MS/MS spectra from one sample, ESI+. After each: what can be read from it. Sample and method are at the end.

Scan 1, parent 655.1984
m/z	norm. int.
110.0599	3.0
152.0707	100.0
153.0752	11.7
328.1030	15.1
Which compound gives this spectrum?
The ion is C28H35N2O16+. Likely class: Organooxygen compounds. Retention time: 84 s.
Peak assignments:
  152.0707 C8H10NO2+
  328.1030 C14H18NO8+
Possible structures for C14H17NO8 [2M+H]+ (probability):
  Acetaminophen glucuronide, CC(=O)Nc1ccc(OC2OC(C(=O)O)C(O)C(O)C2O)cc1 (30%)
  none of these (70%)

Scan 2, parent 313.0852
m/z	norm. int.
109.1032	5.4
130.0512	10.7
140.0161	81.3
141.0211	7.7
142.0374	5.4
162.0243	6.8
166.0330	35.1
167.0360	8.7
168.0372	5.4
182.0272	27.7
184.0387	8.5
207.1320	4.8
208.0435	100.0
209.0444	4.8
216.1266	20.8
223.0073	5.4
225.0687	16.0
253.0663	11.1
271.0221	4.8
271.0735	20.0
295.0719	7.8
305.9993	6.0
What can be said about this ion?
C13H17N2O5S+; most likely C13H16N2O5S as [M+H]+. No structure assigned. Retention time: 148 s.
Peak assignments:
  140.0161 C6H6NOS+
  166.0330 C8H8NOS+
  182.0272 C8H8NO2S+
  184.0387 C11H6NO2+
  208.0435 C10H10NO2S+
  216.1266 C13H16N2O+•
  225.0687 C10H13N2O2S+ (loss of C3H4O3)
Possible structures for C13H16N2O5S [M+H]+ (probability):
  Acetaminophen mercapturate, CC(=O)Nc1ccc(O)c(SCC(NC(C)=O)C(=O)O)c1 (63%)
  none of these (37%)

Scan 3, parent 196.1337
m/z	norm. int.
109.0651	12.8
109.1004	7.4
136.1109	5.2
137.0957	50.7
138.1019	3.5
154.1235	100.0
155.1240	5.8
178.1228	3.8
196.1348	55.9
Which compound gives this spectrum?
The ion is C11H18NO2+. Retention time: 194 s.
Peak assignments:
  109.0651 C7H9O+ (loss of C4H9NO)
  109.1004 C8H13+ (loss of C3H5NO2)
  137.0957 C9H13O+ (loss of C2H5NO)
  154.1235 C9H16NO+ (loss of C2H2O)
  196.1348 C11H18NO2+ precursor

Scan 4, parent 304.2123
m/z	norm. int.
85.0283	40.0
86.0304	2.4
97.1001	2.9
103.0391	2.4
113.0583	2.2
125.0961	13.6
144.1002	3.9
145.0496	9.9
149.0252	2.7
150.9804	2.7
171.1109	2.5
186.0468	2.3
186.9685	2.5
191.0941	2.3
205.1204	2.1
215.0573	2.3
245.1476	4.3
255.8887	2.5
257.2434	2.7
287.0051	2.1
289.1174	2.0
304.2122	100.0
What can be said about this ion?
The ion is C15H30NO5+. Retention time: 198 s.
Peak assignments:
  85.0283 C4H5O2+
  103.0391 C4H7O3+
  125.0961 C8H13O+
  145.0496 C6H9O4+
  304.2122 C15H30NO5+ precursor

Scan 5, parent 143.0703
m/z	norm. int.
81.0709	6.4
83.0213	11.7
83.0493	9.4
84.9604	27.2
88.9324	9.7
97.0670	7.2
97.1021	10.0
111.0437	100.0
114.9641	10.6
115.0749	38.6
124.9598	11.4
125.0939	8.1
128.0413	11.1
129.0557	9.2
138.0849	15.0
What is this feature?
C7H11O3+; most likely C7H10O3 as [M+H]+. No structure assigned. Retention time: 237 s.
Peak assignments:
  81.0709 C6H9+ (loss of CH2O3)
  83.0493 C5H7O+ (loss of C2H4O2)
  111.0437 C6H7O2+ (loss of CH4O)
  115.0749 C6H11O2+ (loss of CO)
  129.0557 C6H9O3+ (loss of CH2)

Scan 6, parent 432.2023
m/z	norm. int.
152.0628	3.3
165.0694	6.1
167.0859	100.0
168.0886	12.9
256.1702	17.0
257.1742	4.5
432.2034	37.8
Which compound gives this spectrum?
Putatively Diphenhydramine N-glucuronide (C23H30NO7, [M]+): C[N+](C)(CCOC(c1ccccc1)c1ccccc1)C1OC(C(=O)O)C(O)C(O)C1O. Retention time: 242 s.
Peak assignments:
  165.0694 C13H9+
  167.0859 C13H11+ (*C(c1ccccc1)c1ccccc1)
  256.1702 C17H22NO+
  432.2034 C23H30NO7+ precursor

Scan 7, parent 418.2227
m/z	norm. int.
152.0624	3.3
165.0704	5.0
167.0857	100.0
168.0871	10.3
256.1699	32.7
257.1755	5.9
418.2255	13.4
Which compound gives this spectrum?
The ion is C23H32NO6+. Retention time: 244 s.
Peak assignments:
  165.0704 C13H9+
  167.0857 C13H11+
  256.1699 C17H22NO+
  418.2255 C23H32NO6+ precursor

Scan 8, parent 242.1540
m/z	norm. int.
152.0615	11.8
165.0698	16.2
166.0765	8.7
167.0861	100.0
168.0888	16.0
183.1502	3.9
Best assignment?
The ion is C16H20NO+. Likely class: Benzene and substituted derivatives. Retention time: 255 s.
Peak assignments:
  152.0615 C12H8+•
  165.0698 C13H9+ (loss of C3H11NO)
  167.0861 C13H11+ (loss of C3H9NO)

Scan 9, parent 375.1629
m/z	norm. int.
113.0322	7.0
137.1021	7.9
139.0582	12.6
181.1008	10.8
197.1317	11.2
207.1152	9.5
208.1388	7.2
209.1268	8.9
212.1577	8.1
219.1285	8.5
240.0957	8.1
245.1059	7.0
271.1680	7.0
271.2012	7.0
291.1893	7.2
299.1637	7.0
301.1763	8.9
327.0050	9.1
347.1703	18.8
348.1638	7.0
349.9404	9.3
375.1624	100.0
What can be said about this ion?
Unknown. Retention time: 294 s.

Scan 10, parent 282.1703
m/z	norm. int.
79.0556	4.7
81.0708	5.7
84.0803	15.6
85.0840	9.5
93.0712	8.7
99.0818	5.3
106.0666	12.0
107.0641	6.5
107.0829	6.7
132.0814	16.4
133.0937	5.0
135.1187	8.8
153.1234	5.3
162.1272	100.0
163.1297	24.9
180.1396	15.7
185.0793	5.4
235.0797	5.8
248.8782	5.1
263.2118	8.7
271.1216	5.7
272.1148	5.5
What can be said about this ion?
The ion is C15H24NO4+. Retention time: 350 s.
Peak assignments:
  81.0708 C6H9+
  84.0803 C5H10N+
  132.0814 C9H10N+
  162.1272 C11H16N+

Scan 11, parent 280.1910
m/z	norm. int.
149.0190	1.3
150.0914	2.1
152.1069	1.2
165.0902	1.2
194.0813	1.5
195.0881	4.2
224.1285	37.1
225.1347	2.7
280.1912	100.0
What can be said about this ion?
C16H26NO3+; most likely C16H25NO3 as [M+H]+. No structure assigned. Retention time: 466 s.
Peak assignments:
  150.0914 C9H12NO+
  194.0813 C10H12NO3+ (loss of C6H14)
  224.1285 C12H18NO3+ (loss of C4H8)
  280.1912 C16H26NO3+ precursor

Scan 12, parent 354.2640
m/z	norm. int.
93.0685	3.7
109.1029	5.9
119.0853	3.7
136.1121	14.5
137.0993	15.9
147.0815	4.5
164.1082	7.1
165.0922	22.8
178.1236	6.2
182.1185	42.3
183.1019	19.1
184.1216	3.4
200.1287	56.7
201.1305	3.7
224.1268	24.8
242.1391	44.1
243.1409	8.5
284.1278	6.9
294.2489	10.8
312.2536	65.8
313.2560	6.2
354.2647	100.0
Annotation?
The ion is C20H36NO4+. Retention time: 479 s.
Peak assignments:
  119.0853 C9H11+
  136.1121 C9H14N+
  147.0815 C10H11O+
  178.1236 C11H16NO+
  182.1185 C10H16NO2+
  183.1019 C10H15O3+
  200.1287 C10H18NO3+
  242.1391 C12H20NO4+
  312.2536 C18H34NO3+ (loss of C2H2O)
  354.2647 C20H36NO4+ precursor

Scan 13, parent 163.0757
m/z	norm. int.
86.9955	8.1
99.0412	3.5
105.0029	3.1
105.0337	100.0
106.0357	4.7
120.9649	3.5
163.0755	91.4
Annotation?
C10H11O2+; most likely C10H10O2 as [M+H]+. No structure assigned. Retention time: 491 s.
Peak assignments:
  105.0337 C7H5O+ (loss of C3H6O)
  163.0755 C10H11O2+ precursor
Possible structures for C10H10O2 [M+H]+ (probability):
  Allyl benzoate, C=CCOC(=O)c1ccccc1 (28%)
  Benzoylacetone, CC(=O)CC(=O)c1ccccc1 (7%)
  1-(7-methoxycyclohepta-1,3,4,6-tetraen-1-yl)ethanone, COC1=CC=C=CC=C1C(C)=O (4%)
  none of these (61%)

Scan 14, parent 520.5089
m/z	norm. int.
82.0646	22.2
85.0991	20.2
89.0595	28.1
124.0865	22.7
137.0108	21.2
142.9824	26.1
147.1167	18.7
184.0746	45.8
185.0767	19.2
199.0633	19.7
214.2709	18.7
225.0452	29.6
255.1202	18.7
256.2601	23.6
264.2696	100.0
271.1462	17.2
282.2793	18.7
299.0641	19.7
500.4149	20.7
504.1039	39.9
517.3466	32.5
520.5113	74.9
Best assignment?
Formula only (level 4): ion C34H66NO2+; adduct uncertain. Retention time: 835 s.
Peak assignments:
  82.0646 C5H8N+
  147.1167 C11H15+
  264.2696 C18H34N+
  282.2793 C18H36NO+
  520.5113 C34H66NO2+ precursor

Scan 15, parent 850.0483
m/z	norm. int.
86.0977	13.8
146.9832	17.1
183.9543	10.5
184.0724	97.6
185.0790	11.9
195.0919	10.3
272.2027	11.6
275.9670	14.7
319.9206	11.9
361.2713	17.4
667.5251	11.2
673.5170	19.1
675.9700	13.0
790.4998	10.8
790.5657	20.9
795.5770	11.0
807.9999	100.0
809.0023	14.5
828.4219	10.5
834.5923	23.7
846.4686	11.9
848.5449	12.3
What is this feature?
Not annotated. Retention time: 864 s.

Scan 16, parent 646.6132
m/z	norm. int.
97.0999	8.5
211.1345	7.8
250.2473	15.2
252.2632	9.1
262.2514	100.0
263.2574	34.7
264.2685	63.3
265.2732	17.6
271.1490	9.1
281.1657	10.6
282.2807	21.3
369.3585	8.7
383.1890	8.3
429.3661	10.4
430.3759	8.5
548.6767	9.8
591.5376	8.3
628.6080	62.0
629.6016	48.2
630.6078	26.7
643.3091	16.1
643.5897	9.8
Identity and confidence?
Level 3: Cer 18:1;O2/24:2 | C42H79NO3 | [M+H]+. Retention time: 868 s.
Peak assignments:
  264.2685 C18H34N+

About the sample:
Source: Homo sapiens
Acquired on: maXis 4G
Preparation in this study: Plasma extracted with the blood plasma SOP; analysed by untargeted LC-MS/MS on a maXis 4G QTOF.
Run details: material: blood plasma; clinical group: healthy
Dataset: Nobel twin study blood plasma
Accession: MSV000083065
